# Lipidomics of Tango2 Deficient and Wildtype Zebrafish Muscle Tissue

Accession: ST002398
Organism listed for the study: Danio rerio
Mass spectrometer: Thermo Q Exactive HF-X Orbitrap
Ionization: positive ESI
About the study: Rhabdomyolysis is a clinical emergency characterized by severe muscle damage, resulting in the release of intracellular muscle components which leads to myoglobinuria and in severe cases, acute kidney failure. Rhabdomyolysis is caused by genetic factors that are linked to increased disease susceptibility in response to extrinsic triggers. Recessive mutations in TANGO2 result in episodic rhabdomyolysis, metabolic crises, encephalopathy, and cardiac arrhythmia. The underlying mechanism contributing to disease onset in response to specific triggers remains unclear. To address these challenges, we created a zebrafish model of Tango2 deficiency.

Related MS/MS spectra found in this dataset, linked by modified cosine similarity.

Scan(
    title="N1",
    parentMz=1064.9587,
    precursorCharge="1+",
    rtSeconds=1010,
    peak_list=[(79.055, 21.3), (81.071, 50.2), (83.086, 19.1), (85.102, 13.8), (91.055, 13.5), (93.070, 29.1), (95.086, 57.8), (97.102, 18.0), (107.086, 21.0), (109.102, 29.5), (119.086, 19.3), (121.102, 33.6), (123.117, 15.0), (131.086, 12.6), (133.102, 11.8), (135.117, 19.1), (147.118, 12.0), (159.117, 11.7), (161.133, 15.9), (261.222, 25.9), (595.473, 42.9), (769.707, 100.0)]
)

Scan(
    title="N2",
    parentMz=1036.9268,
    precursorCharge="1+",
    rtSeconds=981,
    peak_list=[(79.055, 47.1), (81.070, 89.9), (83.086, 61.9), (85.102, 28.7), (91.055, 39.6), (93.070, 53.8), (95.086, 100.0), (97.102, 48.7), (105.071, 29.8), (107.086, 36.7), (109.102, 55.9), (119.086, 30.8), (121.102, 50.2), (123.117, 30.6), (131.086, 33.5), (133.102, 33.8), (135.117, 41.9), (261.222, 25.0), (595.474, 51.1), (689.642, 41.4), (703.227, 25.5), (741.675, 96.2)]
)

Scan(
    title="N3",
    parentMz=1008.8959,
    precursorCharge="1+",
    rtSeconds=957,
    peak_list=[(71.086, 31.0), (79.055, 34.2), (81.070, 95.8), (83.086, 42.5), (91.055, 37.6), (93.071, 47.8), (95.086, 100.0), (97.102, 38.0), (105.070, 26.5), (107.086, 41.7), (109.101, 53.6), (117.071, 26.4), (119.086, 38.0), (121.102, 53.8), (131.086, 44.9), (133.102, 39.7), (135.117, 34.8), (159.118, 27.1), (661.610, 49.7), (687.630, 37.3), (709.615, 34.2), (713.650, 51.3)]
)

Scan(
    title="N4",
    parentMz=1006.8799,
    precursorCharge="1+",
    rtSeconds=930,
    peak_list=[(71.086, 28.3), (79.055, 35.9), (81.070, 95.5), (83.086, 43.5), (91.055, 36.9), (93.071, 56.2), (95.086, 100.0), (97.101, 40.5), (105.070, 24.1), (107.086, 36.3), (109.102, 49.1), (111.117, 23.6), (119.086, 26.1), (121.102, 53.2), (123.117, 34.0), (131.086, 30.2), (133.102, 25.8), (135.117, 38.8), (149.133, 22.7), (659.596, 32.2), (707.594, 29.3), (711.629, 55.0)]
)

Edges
N1 vs N4: delta m/z 58.079, +C4H10
N1 vs N2: delta m/z 28.032, +C2H4
N3 vs N4: delta m/z 2.016, +H2

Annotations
N1: Likely formula C69H122O6 ([M+NH4]+, ion C69H126NO6+). Likely class: Glycerolipids.
N4: [M+NH4]+ of TG 62:7, C65H112O6 (rule-based lipid annotation). Sum composition; the individual chains are not resolved.
N2: Likely formula C67H118O6 ([M+NH4]+, ion C67H122NO6+). Likely class: Glycerolipids.
N3: Ion formula probably C65H118NO6+.
